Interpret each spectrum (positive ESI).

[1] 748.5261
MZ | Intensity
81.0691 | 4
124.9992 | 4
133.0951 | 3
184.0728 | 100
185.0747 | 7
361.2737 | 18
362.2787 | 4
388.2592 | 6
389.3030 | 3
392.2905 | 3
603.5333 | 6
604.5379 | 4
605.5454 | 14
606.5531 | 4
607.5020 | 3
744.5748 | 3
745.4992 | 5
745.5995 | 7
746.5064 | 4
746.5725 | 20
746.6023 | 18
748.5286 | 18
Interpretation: Ion formula probably C43H75NO7P+. Class: Glycerophospholipids. (p = 0.86). Retention time: 11.0 min.
Peak assignments: 748.5286: C43H75NO7P+ (precursor); 605.5454: C39H73O4+; 603.5333: C39H71O4+; 388.2592: C20H39NO4P+; 361.2737: C23H37O3+; 184.0728: C5H15NO4P+

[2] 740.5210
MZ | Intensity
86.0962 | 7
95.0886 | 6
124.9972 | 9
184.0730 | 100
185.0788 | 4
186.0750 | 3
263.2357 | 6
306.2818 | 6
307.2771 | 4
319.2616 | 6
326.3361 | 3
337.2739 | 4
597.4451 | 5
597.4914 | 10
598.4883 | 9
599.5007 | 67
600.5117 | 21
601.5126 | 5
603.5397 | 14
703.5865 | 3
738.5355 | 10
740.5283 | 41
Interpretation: The ion is C41H75NO8P+. Class: Glycerophospholipids. (p = 0.95). Retention time: 10.8 min.
Peak assignments: 740.5283: C41H75NO8P+ (precursor); 600.5117: C35H71NO4P+; 599.5007: C39H67O4+; 597.4451: C31H66O8P+; 319.2616: C21H35O2+; 263.2357: C18H31O+; 184.0730: C5H15NO4P+; 86.0962: C5H12N+

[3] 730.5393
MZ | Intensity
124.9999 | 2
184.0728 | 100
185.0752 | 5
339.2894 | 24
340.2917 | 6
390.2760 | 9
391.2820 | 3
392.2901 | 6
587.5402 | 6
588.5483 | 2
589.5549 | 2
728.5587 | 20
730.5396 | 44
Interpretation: [M+H]+ of PC 32:2, C40H76NO8P (rule-based lipid annotation). Retention time: 10.8 min.
Peak assignments: 730.5396: C40H77NO8P+ (precursor); 587.5402: C39H71O3+; 392.2901: C20H43NO4P+; 339.2894: C21H39O3+; 184.0728: C5H15NO4P+

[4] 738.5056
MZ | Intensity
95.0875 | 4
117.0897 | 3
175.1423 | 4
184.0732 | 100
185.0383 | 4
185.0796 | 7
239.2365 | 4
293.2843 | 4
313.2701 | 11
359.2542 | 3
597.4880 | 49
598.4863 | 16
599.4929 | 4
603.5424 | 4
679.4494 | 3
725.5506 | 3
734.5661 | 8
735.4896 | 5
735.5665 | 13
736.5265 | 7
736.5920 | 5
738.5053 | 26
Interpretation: The ion is C41H73NO8P+. Class: Glycerophospholipids. (p = 0.99). Retention time: 10.6 min.
Peak assignments: 738.5053: C41H73NO8P+ (precursor); 597.4880: C39H65O4+; 185.0796: C9H13O4+; 184.0732: C5H15NO4P+

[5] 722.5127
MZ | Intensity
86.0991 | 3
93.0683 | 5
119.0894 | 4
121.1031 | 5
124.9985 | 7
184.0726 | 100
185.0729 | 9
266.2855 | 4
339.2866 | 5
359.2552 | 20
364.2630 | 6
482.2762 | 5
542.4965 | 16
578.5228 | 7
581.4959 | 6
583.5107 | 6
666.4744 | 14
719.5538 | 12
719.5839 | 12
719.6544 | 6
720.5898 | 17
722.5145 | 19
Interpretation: The ion is C41H73NO7P+. Class: Glycerophospholipids. (p = 0.95). Retention time: 11.5 min.
Peak assignments: 722.5145: C41H73NO7P+ (precursor); 364.2630: C25H34NO+; 359.2552: C23H35O3+; 339.2866: C21H39O3+; 184.0726: C5H15NO4P+; 124.9985: C2H6O4P+

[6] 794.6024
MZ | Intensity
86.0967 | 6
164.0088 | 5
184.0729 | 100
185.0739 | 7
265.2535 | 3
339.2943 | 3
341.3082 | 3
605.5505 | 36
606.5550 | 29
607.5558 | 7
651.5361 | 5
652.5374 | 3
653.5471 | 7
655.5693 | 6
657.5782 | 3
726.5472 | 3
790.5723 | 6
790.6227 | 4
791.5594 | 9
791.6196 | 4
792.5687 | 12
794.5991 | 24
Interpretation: Lipid: PC O-38:5 (C46H84NO7P, [M+H]+). Retention time: 10.7 min.
Peak assignments: 794.5991: C46H85NO7P+ (precursor); 651.5361: C43H71O4+; 184.0729: C5H15NO4P+; 86.0967: C5H12N+

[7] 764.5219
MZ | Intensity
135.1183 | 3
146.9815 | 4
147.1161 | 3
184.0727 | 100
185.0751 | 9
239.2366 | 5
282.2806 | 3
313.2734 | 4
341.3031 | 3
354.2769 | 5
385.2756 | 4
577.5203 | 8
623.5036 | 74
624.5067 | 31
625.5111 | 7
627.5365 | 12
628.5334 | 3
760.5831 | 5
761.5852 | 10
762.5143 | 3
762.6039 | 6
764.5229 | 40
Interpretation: The ion is C43H75NO8P+. Class: Glycerophospholipids. (p = 0.99). Retention time: 11.0 min.
Peak assignments: 764.5229: C43H75NO8P+ (precursor); 623.5036: C41H67O4+; 313.2734: C19H37O3+; 239.2366: C16H31O+; 184.0727: C5H15NO4P+

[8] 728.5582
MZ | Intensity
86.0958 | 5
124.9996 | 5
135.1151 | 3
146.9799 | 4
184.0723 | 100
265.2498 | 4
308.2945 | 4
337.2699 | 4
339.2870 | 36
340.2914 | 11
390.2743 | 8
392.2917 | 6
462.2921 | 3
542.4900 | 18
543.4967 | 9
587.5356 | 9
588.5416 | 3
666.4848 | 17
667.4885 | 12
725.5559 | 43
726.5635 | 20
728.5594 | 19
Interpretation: The ion is C41H79NO7P+. Class: Glycerophospholipids. (p = 0.95). Retention time: 10.7 min.
Peak assignments: 728.5594: C41H79NO7P+ (precursor); 667.4885: C38H70NO6P+•; 666.4848: C38H69NO6P+ (C3H10O lost); 587.5356: C39H71O3+; 542.4900: C36H64NO2+; 390.2743: C20H41NO4P+; 339.2870: C21H39O3+; 308.2945: C20H38NO+; 184.0723: C5H15NO4P+; 124.9996: C2H6O4P+; 86.0958: C5H12N+

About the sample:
Organism or sample type: Mus musculus
MS platform: Bruker impact HD (Q-TOF)
Preparation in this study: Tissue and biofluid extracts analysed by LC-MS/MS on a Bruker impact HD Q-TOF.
Time: embryonic day 17.5
Data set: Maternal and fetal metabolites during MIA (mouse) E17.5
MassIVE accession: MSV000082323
